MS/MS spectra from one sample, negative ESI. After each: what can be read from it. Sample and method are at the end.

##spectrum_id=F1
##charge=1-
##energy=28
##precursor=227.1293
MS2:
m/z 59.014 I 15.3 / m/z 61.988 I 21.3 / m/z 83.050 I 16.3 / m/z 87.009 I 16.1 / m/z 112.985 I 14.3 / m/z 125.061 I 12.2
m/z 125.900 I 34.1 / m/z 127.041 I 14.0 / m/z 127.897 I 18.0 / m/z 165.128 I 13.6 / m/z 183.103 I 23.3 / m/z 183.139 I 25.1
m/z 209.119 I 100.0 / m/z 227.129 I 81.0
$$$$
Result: Composition C12H19O4-; not identified further. (p = 1.00). It comes off at 0.6 min.
Fragment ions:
  m/z 59.014 C2H3O2- loss of C10H16O2
  m/z 83.050 C5H7O- loss of C7H12O3
  m/z 87.009 C3H3O3- loss of C9H16O
  m/z 125.061 C7H9O2- loss of C5H10O2
  m/z 127.041 C6H7O3- loss of C6H12O
  m/z 165.128 C11H17O- loss of CH2O3
  m/z 183.103 C10H15O3- loss of C2H4O
  m/z 183.139 C11H19O2- loss of CO2
  m/z 209.119 C12H17O3- loss of H2O
  m/z 227.129 C12H19O4- precursor

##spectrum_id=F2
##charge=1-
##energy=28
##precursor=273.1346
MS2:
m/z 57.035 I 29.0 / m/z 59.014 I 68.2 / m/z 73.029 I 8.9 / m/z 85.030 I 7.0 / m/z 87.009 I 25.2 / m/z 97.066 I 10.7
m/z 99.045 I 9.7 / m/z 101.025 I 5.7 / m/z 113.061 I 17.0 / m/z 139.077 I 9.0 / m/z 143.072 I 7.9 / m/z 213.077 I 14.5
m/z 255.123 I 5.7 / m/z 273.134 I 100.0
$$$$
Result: Composition C13H21O6-; not identified further. (p = 0.98). It comes off at 1.6 min.
Fragment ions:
  m/z 57.035 C3H5O-
  m/z 59.014 C2H3O2-
  m/z 73.029 C3H5O2-
  m/z 85.030 C4H5O2- loss of C9H16O4
  m/z 87.009 C3H3O3- loss of C10H18O3
  m/z 97.066 C6H9O- loss of C7H12O5
  m/z 99.045 C5H7O2- loss of C8H14O4
  m/z 101.025 C4H5O3- loss of C9H16O3
  m/z 113.061 C6H9O2- loss of C7H12O4
  m/z 139.077 C8H11O2- loss of C5H10O4
  m/z 143.072 C7H11O3- loss of C6H10O3
  m/z 213.077 C10H13O5- loss of C3H8O
  m/z 273.134 C13H21O6- precursor

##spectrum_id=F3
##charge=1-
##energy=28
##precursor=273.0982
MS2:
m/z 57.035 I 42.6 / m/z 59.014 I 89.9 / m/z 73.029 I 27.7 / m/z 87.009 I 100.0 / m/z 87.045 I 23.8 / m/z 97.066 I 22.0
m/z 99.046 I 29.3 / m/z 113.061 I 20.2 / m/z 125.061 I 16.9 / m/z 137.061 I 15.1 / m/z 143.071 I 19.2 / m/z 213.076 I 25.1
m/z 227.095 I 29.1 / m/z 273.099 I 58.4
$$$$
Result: Composition C12H17O7-; not identified further. (p = 1.00). It comes off at 1.4 min.
Fragment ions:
  m/z 57.035 C3H5O-
  m/z 59.014 C2H3O2-
  m/z 73.029 C3H5O2-
  m/z 87.009 C3H3O3- loss of C9H14O4
  m/z 87.045 C4H7O2- loss of C8H10O5
  m/z 97.066 C6H9O- loss of C6H8O6
  m/z 99.046 C5H7O2- loss of C7H10O5
  m/z 113.061 C6H9O2- loss of C6H8O5
  m/z 125.061 C7H9O2- loss of C5H8O5
  m/z 137.061 C8H9O2- loss of C4H8O5
  m/z 143.071 C7H11O3- loss of C5H6O4
  m/z 273.099 C12H17O7- precursor

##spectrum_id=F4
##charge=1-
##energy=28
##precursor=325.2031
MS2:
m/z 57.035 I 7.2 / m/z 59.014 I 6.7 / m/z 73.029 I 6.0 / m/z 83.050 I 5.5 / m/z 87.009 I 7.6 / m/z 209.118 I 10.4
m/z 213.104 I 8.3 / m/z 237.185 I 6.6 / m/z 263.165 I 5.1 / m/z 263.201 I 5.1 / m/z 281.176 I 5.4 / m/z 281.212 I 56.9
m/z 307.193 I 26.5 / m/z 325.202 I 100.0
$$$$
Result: Composition C18H29O5-; not identified further. (p = 0.94). It comes off at 1.8 min.
Fragment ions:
  m/z 57.035 C3H5O-
  m/z 59.014 C2H3O2-
  m/z 73.029 C3H5O2-
  m/z 83.050 C5H7O-
  m/z 87.009 C3H3O3-
  m/z 209.118 C12H17O3- loss of C6H12O2
  m/z 237.185 C15H25O2- loss of C3H4O3
  m/z 263.165 C16H23O3- loss of C2H6O2
  m/z 263.201 C17H27O2- loss of CH2O3
  m/z 281.176 C16H25O4- loss of C2H4O
  m/z 281.212 C17H29O3- loss of CO2
  m/z 307.193 C18H27O4- loss of H2O
  m/z 325.202 C18H29O5- precursor

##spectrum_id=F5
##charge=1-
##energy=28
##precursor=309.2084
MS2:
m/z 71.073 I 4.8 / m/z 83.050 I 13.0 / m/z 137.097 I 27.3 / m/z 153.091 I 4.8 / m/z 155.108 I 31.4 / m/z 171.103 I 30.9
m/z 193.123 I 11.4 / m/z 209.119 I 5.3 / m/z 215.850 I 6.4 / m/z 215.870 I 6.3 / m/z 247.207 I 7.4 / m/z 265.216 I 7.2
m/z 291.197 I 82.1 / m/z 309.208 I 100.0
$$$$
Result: Composition C18H29O4-; not identified further. Class: Fatty Acyls. (p = 1.00). It comes off at 2.9 min.
Fragment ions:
  m/z 83.050 C5H7O-
  m/z 137.097 C9H13O- loss of C9H16O3
  m/z 155.108 C9H15O2- loss of C9H14O2
  m/z 171.103 C9H15O3- loss of C9H14O
  m/z 193.123 C12H17O2- loss of C6H12O2
  m/z 209.119 C12H17O3- loss of C6H12O
  m/z 247.207 C17H27O- loss of CH2O3
  m/z 291.197 C18H27O3- loss of H2O
  m/z 309.208 C18H29O4- precursor

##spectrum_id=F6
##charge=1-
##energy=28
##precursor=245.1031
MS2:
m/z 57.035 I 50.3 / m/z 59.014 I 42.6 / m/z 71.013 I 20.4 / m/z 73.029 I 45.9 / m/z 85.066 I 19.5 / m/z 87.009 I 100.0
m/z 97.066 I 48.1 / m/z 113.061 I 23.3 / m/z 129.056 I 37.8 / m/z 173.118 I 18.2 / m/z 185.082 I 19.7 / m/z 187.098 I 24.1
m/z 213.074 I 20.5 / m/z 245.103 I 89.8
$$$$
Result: Composition C11H17O6-; not identified further. (p = 0.99). It comes off at 1.6 min.
Fragment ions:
  m/z 57.035 C3H5O- loss of C8H12O5
  m/z 59.014 C2H3O2- loss of C9H14O4
  m/z 71.013 C3H3O2- loss of C8H14O4
  m/z 73.029 C3H5O2- loss of C8H12O4
  m/z 85.066 C5H9O- loss of C6H8O5
  m/z 87.009 C3H3O3- loss of C8H14O3
  m/z 97.066 C6H9O- loss of C5H8O5
  m/z 113.061 C6H9O2- loss of C5H8O4
  m/z 129.056 C6H9O3- loss of C5H8O3
  m/z 173.118 C9H17O3- loss of C2O3
  m/z 185.082 C9H13O4- loss of C2H4O2
  m/z 187.098 C9H15O4- loss of C2H2O2
  m/z 245.103 C11H17O6- precursor

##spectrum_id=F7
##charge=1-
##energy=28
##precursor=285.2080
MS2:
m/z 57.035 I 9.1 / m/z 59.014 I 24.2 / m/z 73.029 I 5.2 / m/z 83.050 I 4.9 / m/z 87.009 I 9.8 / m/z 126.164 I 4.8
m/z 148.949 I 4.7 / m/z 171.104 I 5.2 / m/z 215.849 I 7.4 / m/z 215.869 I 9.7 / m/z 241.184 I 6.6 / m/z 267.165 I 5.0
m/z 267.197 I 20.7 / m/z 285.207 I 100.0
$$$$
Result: Composition C16H29O4-; not identified further. (p = 0.97). It comes off at 2.3 min.
Fragment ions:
  m/z 57.035 C3H5O-
  m/z 59.014 C2H3O2-
  m/z 73.029 C3H5O2-
  m/z 83.050 C5H7O-
  m/z 87.009 C3H3O3- loss of C13H26O
  m/z 171.104 C9H15O3- loss of C7H14O
  m/z 267.197 C16H27O3- loss of H2O
  m/z 285.207 C16H29O4- precursor

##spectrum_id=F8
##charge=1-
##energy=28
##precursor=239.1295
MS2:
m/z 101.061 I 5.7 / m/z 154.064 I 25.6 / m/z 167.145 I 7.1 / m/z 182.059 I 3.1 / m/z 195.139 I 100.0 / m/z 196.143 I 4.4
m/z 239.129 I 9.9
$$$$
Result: Composition C13H19O4-; not identified further. (p = 0.99). It comes off at 2.3 min.
Fragment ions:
  m/z 101.061 C5H9O2- loss of C8H10O2
  m/z 154.064 C8H10O3-•
  m/z 167.145 C11H19O- loss of C2O3
  m/z 195.139 C12H19O2- loss of CO2
  m/z 239.129 C13H19O4- precursor

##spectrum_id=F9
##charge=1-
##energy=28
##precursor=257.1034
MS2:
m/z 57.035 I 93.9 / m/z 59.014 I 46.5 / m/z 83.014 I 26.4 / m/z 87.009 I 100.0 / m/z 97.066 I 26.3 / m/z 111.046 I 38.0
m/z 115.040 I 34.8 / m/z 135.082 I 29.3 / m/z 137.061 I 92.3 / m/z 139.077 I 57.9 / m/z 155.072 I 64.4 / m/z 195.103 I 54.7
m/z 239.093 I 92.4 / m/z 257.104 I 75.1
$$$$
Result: Composition C12H17O6-; not identified further. (p = 1.00). It comes off at 1.5 min.
Fragment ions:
  m/z 57.035 C3H5O-
  m/z 59.014 C2H3O2- loss of C10H14O4
  m/z 83.014 C4H3O2- loss of C8H14O4
  m/z 87.009 C3H3O3- loss of C9H14O3
  m/z 97.066 C6H9O- loss of C6H8O5
  m/z 111.046 C6H7O2- loss of C6H10O4
  m/z 115.040 C5H7O3- loss of C7H10O3
  m/z 135.082 C9H11O- loss of C3H6O5
  m/z 137.061 C8H9O2- loss of C4H8O4
  m/z 139.077 C8H11O2- loss of C4H6O4
  m/z 155.072 C8H11O3- loss of C4H6O3
  m/z 195.103 C11H15O3- loss of CH2O3
  m/z 239.093 C12H15O5- loss of H2O
  m/z 257.104 C12H17O6- precursor

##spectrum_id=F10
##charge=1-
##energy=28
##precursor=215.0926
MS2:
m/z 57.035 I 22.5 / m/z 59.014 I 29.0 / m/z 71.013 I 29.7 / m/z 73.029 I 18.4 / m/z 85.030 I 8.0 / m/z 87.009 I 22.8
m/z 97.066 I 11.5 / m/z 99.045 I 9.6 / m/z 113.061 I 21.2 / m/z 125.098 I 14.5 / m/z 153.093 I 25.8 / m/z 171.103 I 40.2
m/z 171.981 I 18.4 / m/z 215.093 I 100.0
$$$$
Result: Composition C10H15O5-; not identified further. (p = 1.00). It comes off at 1.5 min.
Fragment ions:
  m/z 57.035 C3H5O- loss of C7H10O4
  m/z 59.014 C2H3O2- loss of C8H12O3
  m/z 71.013 C3H3O2- loss of C7H12O3
  m/z 73.029 C3H5O2- loss of C7H10O3
  m/z 85.030 C4H5O2- loss of C6H10O3
  m/z 87.009 C3H3O3- loss of C7H12O2
  m/z 97.066 C6H9O- loss of C4H6O4
  m/z 99.045 C5H7O2- loss of C5H8O3
  m/z 113.061 C6H9O2- loss of C4H6O3
  m/z 125.098 C8H13O- loss of C2H2O4
  m/z 153.093 C9H13O2- loss of CH2O3
  m/z 171.103 C9H15O3- loss of CO2
  m/z 215.093 C10H15O5- precursor

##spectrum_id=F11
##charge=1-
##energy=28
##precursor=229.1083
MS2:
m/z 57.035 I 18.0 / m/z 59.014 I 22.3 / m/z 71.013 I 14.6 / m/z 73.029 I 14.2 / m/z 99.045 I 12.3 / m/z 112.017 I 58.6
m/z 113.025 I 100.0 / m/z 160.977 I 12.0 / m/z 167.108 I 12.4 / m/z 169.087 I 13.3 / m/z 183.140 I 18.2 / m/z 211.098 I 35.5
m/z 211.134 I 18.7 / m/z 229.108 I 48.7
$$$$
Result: Composition C11H17O5-; not identified further. (p = 0.99). It comes off at 1.7 min.
Fragment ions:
  m/z 57.035 C3H5O- loss of C8H12O4
  m/z 59.014 C2H3O2- loss of C9H14O3
  m/z 71.013 C3H3O2- loss of C8H14O3
  m/z 73.029 C3H5O2- loss of C8H12O3
  m/z 99.045 C5H7O2- loss of C6H10O3
  m/z 112.017 C5H4O3-•
  m/z 113.025 C5H5O3- loss of C6H12O2
  m/z 167.108 C10H15O2- loss of CH2O3
  m/z 169.087 C9H13O3- loss of C2H4O2
  m/z 211.098 C11H15O4- loss of H2O
  m/z 229.108 C11H17O5- precursor

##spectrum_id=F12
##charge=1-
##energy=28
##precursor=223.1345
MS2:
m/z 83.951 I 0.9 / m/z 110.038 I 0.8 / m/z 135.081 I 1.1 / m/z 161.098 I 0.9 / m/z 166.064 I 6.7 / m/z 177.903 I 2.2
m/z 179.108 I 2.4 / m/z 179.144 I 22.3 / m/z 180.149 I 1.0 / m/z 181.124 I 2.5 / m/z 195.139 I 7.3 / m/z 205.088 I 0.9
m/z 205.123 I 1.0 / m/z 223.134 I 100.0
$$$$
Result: Composition C13H19O3-; not identified further. (p = 1.00). It comes off at 2.1 min.
Fragment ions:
  m/z 135.081 C9H11O- loss of C4H8O2
  m/z 161.098 C11H13O- loss of C2H6O2
  m/z 166.064 C9H10O3-•
  m/z 179.108 C11H15O2- loss of C2H4O
  m/z 179.144 C12H19O- loss of CO2
  m/z 181.124 C11H17O2- loss of C2H2O
  m/z 195.139 C12H19O2- loss of CO
  m/z 205.123 C13H17O2- loss of H2O
  m/z 223.134 C13H19O3- precursor

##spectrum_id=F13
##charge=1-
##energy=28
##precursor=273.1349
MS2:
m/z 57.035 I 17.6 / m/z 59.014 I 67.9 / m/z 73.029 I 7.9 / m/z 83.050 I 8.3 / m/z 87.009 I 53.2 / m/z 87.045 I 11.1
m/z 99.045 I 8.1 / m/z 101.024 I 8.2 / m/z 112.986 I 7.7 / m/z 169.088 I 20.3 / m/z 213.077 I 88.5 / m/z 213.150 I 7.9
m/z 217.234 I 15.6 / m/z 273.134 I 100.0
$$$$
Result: Composition C13H21O6-; not identified further. (p = 1.00). It comes off at 1.2 min.
Fragment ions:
  m/z 57.035 C3H5O-
  m/z 59.014 C2H3O2-
  m/z 73.029 C3H5O2-
  m/z 83.050 C5H7O- loss of C8H14O5
  m/z 87.009 C3H3O3- loss of C10H18O3
  m/z 87.045 C4H7O2- loss of C9H14O4
  m/z 99.045 C5H7O2- loss of C8H14O4
  m/z 101.024 C4H5O3- loss of C9H16O3
  m/z 169.088 C9H13O3- loss of C4H8O3
  m/z 213.077 C10H13O5- loss of C3H8O
  m/z 273.134 C13H21O6- precursor

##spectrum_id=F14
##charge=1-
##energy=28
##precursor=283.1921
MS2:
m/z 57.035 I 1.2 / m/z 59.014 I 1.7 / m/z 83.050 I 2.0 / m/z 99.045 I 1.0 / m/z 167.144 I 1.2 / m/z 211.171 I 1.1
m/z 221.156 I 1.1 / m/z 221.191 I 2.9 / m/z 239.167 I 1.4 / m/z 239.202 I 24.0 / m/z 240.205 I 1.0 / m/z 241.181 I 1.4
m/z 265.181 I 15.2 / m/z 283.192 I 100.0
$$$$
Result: Composition C16H27O4-; not identified further. (p = 1.00). It comes off at 2.0 min.
Fragment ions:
  m/z 57.035 C3H5O-
  m/z 59.014 C2H3O2-
  m/z 83.050 C5H7O-
  m/z 99.045 C5H7O2- loss of C11H20O2
  m/z 167.144 C11H19O- loss of C5H8O3
  m/z 211.171 C13H23O2- loss of C3H4O2
  m/z 221.156 C14H21O2- loss of C2H6O2
  m/z 221.191 C15H25O- loss of CH2O3
  m/z 239.167 C14H23O3- loss of C2H4O
  m/z 239.202 C15H27O2- loss of CO2
  m/z 241.181 C14H25O3- loss of C2H2O
  m/z 265.181 C16H25O3- loss of H2O
  m/z 283.192 C16H27O4- precursor

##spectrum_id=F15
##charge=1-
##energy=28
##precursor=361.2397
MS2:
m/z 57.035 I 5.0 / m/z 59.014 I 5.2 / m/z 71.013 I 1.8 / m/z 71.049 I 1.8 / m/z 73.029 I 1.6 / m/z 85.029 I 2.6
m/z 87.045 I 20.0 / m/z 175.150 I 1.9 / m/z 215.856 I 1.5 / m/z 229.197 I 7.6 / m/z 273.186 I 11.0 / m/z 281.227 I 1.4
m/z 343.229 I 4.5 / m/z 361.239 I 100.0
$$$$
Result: [M-H]- of FA 22:5;O2, C22H34O4; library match, given at the level the spectrum supports. Belongs to fatty acid. It comes off at 2.7 min.
Fragment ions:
  m/z 57.035 C3H5O-
  m/z 59.014 C2H3O2-
  m/z 71.013 C3H3O2-
  m/z 71.049 C4H7O-
  m/z 73.029 C3H5O2-
  m/z 85.029 C4H5O2-
  m/z 87.045 C4H7O2-
  m/z 175.150 C13H19- loss of C9H14O4
  m/z 229.197 C17H25- loss of C5H8O4
  m/z 273.186 C18H25O2- loss of C4H8O2
  m/z 281.227 C21H29- loss of CH4O4
  m/z 343.229 C22H31O3- loss of H2O
  m/z 361.239 C22H33O4- precursor

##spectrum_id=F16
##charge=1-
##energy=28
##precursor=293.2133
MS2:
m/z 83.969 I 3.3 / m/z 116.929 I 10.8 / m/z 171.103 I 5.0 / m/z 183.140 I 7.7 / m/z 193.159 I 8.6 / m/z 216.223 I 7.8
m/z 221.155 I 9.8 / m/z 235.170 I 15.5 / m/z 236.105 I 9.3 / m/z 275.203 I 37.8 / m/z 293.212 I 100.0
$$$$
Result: C18H29O3-; most likely C18H30O3 as [M-H]-. No structure assigned. (p = 0.96). It comes off at 3.2 min.
Fragment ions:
  m/z 171.103 C9H15O3- loss of C9H14
  m/z 193.159 C13H21O- loss of C5H8O2
  m/z 221.155 C14H21O2- loss of C4H8O
  m/z 235.170 C15H23O2- loss of C3H6O
  m/z 275.203 C18H27O2- loss of H2O
  m/z 293.212 C18H29O3- precursor

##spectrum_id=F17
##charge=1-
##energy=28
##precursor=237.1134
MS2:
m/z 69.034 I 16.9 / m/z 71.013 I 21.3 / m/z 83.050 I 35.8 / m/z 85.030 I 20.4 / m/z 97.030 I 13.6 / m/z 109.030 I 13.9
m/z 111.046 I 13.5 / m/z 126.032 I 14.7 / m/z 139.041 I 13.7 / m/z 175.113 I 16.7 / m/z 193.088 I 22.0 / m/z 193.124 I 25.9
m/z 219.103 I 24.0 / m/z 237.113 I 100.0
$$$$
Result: Composition C13H17O4-; not identified further. (p = 0.99). It comes off at 0.4 min.
Fragment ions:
  m/z 69.034 C4H5O- loss of C9H12O3
  m/z 71.013 C3H3O2- loss of C10H14O2
  m/z 83.050 C5H7O- loss of C8H10O3
  m/z 85.030 C4H5O2- loss of C9H12O2
  m/z 97.030 C5H5O2- loss of C8H12O2
  m/z 109.030 C6H5O2- loss of C7H12O2
  m/z 111.046 C6H7O2- loss of C7H10O2
  m/z 126.032 C6H6O3-•
  m/z 139.041 C7H7O3- loss of C6H10O
  m/z 175.113 C12H15O- loss of CH2O3
  m/z 193.088 C11H13O3- loss of C2H4O
  m/z 193.124 C12H17O2- loss of CO2
  m/z 219.103 C13H15O3- loss of H2O
  m/z 237.113 C13H17O4- precursor

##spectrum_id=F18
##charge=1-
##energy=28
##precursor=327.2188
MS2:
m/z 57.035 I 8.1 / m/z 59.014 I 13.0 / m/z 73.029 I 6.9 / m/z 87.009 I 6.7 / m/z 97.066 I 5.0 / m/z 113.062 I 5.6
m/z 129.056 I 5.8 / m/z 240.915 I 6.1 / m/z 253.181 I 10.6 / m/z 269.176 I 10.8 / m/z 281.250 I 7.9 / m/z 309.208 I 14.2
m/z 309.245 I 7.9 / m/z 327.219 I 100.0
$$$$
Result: Composition C18H31O5-; not identified further. (p = 0.94). It comes off at 2.0 min.
Fragment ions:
  m/z 57.035 C3H5O-
  m/z 59.014 C2H3O2-
  m/z 73.029 C3H5O2-
  m/z 87.009 C3H3O3-
  m/z 97.066 C6H9O-
  m/z 113.062 C6H9O2-
  m/z 129.056 C6H9O3- loss of C12H22O2
  m/z 253.181 C15H25O3- loss of C3H6O2
  m/z 269.176 C15H25O4- loss of C3H6O
  m/z 309.208 C18H29O4- loss of H2O
  m/z 327.219 C18H31O5- precursor

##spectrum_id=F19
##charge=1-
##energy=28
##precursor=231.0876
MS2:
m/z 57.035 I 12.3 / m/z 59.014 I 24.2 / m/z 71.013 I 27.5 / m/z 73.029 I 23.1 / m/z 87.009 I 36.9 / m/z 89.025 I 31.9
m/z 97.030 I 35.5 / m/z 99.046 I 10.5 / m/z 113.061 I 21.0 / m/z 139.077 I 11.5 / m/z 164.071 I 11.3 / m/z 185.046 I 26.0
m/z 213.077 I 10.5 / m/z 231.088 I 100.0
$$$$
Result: Composition C10H15O6-; not identified further. (p = 1.00). It comes off at 1.4 min.
Fragment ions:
  m/z 57.035 C3H5O- loss of C7H10O5
  m/z 59.014 C2H3O2- loss of C8H12O4
  m/z 71.013 C3H3O2- loss of C7H12O4
  m/z 73.029 C3H5O2- loss of C7H10O4
  m/z 87.009 C3H3O3- loss of C7H12O3
  m/z 89.025 C3H5O3- loss of C7H10O3
  m/z 97.030 C5H5O2- loss of C5H10O4
  m/z 99.046 C5H7O2- loss of C5H8O4
  m/z 113.061 C6H9O2- loss of C4H6O4
  m/z 139.077 C8H11O2- loss of C2H4O4
  m/z 185.046 C8H9O5- loss of C2H6O
  m/z 213.077 C10H13O5- loss of H2O
  m/z 231.088 C10H15O6- precursor

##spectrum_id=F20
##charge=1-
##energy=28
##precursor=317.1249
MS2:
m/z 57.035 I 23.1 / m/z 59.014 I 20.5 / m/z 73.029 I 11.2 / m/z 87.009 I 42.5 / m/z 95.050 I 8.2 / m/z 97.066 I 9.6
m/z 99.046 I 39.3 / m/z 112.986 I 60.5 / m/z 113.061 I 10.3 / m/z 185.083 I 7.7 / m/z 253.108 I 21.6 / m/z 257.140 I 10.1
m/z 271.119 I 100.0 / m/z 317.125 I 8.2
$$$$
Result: Composition C14H21O8-; not identified further. (p = 0.94). It comes off at 1.5 min.
Fragment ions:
  m/z 57.035 C3H5O-
  m/z 59.014 C2H3O2-
  m/z 73.029 C3H5O2-
  m/z 87.009 C3H3O3-
  m/z 95.050 C6H7O-
  m/z 97.066 C6H9O-
  m/z 99.046 C5H7O2-
  m/z 113.061 C6H9O2-
  m/z 185.083 C9H13O4- loss of C5H8O4
  m/z 253.108 C13H17O5- loss of CH2O2 + H2O
  m/z 271.119 C13H19O6- loss of CH2O2
  m/z 317.125 C14H21O8- precursor

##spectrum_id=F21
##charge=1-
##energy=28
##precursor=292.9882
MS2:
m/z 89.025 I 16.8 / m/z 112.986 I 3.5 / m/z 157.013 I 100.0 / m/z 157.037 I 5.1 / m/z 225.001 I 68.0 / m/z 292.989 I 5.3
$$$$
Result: Not annotated. It comes off at 1.3 min.

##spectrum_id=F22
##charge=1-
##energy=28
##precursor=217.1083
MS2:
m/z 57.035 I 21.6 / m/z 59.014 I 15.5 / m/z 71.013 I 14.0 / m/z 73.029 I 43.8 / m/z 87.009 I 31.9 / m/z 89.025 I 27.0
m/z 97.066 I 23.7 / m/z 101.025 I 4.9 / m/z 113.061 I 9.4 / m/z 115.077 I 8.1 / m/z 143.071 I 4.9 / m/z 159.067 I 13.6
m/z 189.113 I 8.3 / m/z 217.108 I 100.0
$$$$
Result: Composition C10H17O5-; not identified further. (p = 0.99). It comes off at 1.4 min.
Fragment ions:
  m/z 57.035 C3H5O- loss of C7H12O4
  m/z 59.014 C2H3O2- loss of C8H14O3
  m/z 71.013 C3H3O2- loss of C7H14O3
  m/z 73.029 C3H5O2- loss of C7H12O3
  m/z 87.009 C3H3O3- loss of C7H14O2
  m/z 89.025 C3H5O3- loss of C7H12O2
  m/z 97.066 C6H9O- loss of C4H8O4
  m/z 101.025 C4H5O3- loss of C6H12O2
  m/z 113.061 C6H9O2- loss of C4H8O3
  m/z 115.077 C6H11O2- loss of C4H6O3
  m/z 143.071 C7H11O3- loss of C3H6O2
  m/z 159.067 C7H11O4- loss of C3H6O
  m/z 189.113 C9H17O4- loss of CO
  m/z 217.108 C10H17O5- precursor

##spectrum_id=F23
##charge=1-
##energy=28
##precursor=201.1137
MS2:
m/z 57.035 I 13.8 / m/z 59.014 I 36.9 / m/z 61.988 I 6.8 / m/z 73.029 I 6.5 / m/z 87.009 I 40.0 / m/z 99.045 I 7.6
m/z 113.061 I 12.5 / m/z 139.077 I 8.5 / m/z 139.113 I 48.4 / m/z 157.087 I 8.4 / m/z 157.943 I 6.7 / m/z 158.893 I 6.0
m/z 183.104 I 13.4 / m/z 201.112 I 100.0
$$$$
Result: Composition C10H17O4-; not identified further. (p = 1.00). It comes off at 0.7 min.
Fragment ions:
  m/z 57.035 C3H5O- loss of C7H12O3
  m/z 59.014 C2H3O2- loss of C8H14O2
  m/z 73.029 C3H5O2- loss of C7H12O2
  m/z 87.009 C3H3O3- loss of C7H14O
  m/z 99.045 C5H7O2- loss of C5H10O2
  m/z 113.061 C6H9O2- loss of C4H8O2
  m/z 139.077 C8H11O2- loss of C2H6O2
  m/z 139.113 C9H15O- loss of CH2O3
  m/z 157.087 C8H13O3- loss of C2H4O
  m/z 183.104 C10H15O3- loss of H2O
  m/z 201.112 C10H17O4- precursor

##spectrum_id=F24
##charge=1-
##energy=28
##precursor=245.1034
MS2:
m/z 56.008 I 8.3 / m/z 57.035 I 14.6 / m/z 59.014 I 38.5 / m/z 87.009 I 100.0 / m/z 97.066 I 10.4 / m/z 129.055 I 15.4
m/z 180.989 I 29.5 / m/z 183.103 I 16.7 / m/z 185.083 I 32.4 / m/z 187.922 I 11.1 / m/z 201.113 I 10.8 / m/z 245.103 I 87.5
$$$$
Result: Composition C11H17O6-; not identified further. (p = 1.00). It comes off at 1.1 min.
Fragment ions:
  m/z 57.035 C3H5O- loss of C8H12O5
  m/z 59.014 C2H3O2- loss of C9H14O4
  m/z 87.009 C3H3O3- loss of C8H14O3
  m/z 97.066 C6H9O- loss of C5H8O5
  m/z 129.055 C6H9O3- loss of C5H8O3
  m/z 183.103 C10H15O3- loss of CH2O3
  m/z 185.083 C9H13O4- loss of C2H4O2
  m/z 201.113 C10H17O4- loss of CO2
  m/z 245.103 C11H17O6- precursor

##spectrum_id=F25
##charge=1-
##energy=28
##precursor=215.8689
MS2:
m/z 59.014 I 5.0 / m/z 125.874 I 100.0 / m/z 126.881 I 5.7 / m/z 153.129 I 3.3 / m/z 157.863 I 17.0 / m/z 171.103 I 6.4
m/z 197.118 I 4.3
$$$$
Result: Unassigned. It comes off at 1.0 min.

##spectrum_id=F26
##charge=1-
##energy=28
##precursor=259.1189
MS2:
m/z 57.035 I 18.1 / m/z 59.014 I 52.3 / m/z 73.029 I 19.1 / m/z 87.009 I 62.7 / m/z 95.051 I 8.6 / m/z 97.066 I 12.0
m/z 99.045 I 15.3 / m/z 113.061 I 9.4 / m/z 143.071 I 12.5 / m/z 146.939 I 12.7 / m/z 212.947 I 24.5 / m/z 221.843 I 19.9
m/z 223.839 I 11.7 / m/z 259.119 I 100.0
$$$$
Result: Composition C12H19O6-; not identified further. (p = 0.99). It comes off at 1.7 min.
Fragment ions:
  m/z 57.035 C3H5O-
  m/z 59.014 C2H3O2-
  m/z 73.029 C3H5O2- loss of C9H14O4
  m/z 87.009 C3H3O3- loss of C9H16O3
  m/z 95.051 C6H7O- loss of C6H12O5
  m/z 97.066 C6H9O- loss of C6H10O5
  m/z 99.045 C5H7O2- loss of C7H12O4
  m/z 113.061 C6H9O2- loss of C6H10O4
  m/z 143.071 C7H11O3- loss of C5H8O3
  m/z 259.119 C12H19O6- precursor

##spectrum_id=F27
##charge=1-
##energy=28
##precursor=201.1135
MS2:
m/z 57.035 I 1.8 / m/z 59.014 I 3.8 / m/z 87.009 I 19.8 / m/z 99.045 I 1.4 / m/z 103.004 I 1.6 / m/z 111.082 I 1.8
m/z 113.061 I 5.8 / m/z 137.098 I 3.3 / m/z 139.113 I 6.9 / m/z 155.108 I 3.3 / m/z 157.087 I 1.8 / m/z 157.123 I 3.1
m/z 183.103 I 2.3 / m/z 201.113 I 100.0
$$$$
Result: Composition C10H17O4-; not identified further. (p = 1.00). It comes off at 1.6 min.
Fragment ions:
  m/z 57.035 C3H5O- loss of C7H12O3
  m/z 59.014 C2H3O2- loss of C8H14O2
  m/z 87.009 C3H3O3- loss of C7H14O
  m/z 99.045 C5H7O2- loss of C5H10O2
  m/z 103.004 C3H3O4- loss of C7H14
  m/z 111.082 C7H11O- loss of C3H6O3
  m/z 113.061 C6H9O2- loss of C4H8O2
  m/z 137.098 C9H13O- loss of CH2O2 + H2O
  m/z 139.113 C9H15O- loss of CH2O3
  m/z 155.108 C9H15O2- loss of CH2O2
  m/z 157.087 C8H13O3- loss of C2H4O
  m/z 157.123 C9H17O2- loss of CO2
  m/z 183.103 C10H15O3- loss of H2O
  m/z 201.113 C10H17O4- precursor

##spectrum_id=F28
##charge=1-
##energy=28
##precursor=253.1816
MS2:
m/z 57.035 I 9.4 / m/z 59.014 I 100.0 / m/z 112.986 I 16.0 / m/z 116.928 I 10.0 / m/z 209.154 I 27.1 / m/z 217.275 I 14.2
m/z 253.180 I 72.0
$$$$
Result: Composition C15H25O3-; not identified further. (p = 0.98). It comes off at 3.1 min.
Fragment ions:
  m/z 57.035 C3H5O- loss of C12H20O2
  m/z 59.014 C2H3O2- loss of C13H22O
  m/z 209.154 C13H21O2- loss of C2H4O
  m/z 253.180 C15H25O3- precursor

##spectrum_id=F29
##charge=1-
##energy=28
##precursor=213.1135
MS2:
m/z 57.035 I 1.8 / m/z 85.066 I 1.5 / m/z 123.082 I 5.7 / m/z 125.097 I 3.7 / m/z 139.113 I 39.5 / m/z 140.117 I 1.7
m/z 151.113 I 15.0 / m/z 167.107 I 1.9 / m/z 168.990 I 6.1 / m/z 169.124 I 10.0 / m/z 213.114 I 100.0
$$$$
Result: Composition C11H17O4-; not identified further. (p = 1.00). It comes off at 1.6 min.
Fragment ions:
  m/z 57.035 C3H5O- loss of C8H12O3
  m/z 123.082 C8H11O- loss of C3H6O3
  m/z 125.097 C8H13O- loss of C3H4O3
  m/z 139.113 C9H15O- loss of C2H2O3
  m/z 151.113 C10H15O- loss of CH2O3
  m/z 167.107 C10H15O2- loss of CH2O2
  m/z 169.124 C10H17O2- loss of CO2
  m/z 213.114 C11H17O4- precursor

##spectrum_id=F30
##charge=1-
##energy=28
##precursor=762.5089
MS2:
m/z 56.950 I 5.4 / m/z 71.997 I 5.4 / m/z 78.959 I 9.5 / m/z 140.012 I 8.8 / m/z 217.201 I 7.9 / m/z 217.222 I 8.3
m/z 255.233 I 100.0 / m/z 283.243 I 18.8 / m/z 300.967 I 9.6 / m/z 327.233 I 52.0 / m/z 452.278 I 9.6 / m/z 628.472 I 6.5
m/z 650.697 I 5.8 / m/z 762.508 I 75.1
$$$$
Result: Fragments are those of a phosphatidylethanolamine. Mass fits PE 16:0_22:6, C43H74NO8P, as [M-H]-. It comes off at 0.6 min.
Fragment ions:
  m/z 78.959 O3P-
  m/z 140.012 C2H7NO4P-
  m/z 255.233 C16H31O2-
  m/z 283.243 C21H31-
  m/z 327.233 C22H31O2-
  m/z 452.278 C21H43NO7P-
  m/z 762.508 C43H73NO8P- precursor

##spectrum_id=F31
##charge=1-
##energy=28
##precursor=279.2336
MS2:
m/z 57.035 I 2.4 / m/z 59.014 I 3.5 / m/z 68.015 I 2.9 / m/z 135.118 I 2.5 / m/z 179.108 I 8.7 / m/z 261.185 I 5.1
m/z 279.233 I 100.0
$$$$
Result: C18H31O2-; most likely C18H32O2 as [M-H]-. No structure assigned. Class: Fatty Acyls. (p = 0.92). It comes off at 2.9 min.
Fragment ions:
  m/z 57.035 C3H5O-
  m/z 59.014 C2H3O2-
  m/z 135.118 C10H15- loss of C8H16O2
  m/z 179.108 C11H15O2- loss of C7H16
  m/z 279.233 C18H31O2- precursor

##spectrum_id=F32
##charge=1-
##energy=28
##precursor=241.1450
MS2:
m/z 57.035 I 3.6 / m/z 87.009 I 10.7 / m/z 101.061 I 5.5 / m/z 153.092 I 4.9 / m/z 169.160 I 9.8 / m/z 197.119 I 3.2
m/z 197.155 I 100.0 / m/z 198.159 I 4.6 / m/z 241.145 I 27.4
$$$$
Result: C13H21O4-; most likely C13H22O4 as [M-H]-. No structure assigned. (p = 0.97). It comes off at 1.9 min.
Fragment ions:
  m/z 87.009 C3H3O3- loss of C10H18O
  m/z 101.061 C5H9O2- loss of C8H12O2
  m/z 153.092 C9H13O2- loss of C4H8O2
  m/z 169.160 C11H21O- loss of C2O3
  m/z 197.155 C12H21O2- loss of CO2
  m/z 241.145 C13H21O4- precursor

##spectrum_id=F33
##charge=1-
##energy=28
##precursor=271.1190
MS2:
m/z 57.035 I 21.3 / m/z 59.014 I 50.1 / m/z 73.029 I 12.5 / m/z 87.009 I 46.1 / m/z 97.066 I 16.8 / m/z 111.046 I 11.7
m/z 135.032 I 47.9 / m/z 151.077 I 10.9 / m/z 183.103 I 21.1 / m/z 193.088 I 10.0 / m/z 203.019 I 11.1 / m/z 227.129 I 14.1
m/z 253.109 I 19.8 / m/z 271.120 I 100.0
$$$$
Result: Composition C13H19O6-; not identified further. (p = 0.99). It comes off at 1.4 min.
Fragment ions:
  m/z 57.035 C3H5O-
  m/z 59.014 C2H3O2-
  m/z 73.029 C3H5O2- loss of C10H14O4
  m/z 87.009 C3H3O3- loss of C10H16O3
  m/z 97.066 C6H9O- loss of C7H10O5
  m/z 111.046 C6H7O2- loss of C7H12O4
  m/z 151.077 C9H11O2- loss of C4H8O4
  m/z 183.103 C10H15O3- loss of C3H4O3
  m/z 193.088 C11H13O3- loss of C2H6O3
  m/z 227.129 C12H19O4- loss of CO2
  m/z 253.109 C13H17O5- loss of H2O
  m/z 271.120 C13H19O6- precursor

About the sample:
Organism: Mus musculus
Mass spectrometer: Thermo Q Exactive HF hybrid Orbitrap
Material: liver
Medium: standard chow diet
Dataset: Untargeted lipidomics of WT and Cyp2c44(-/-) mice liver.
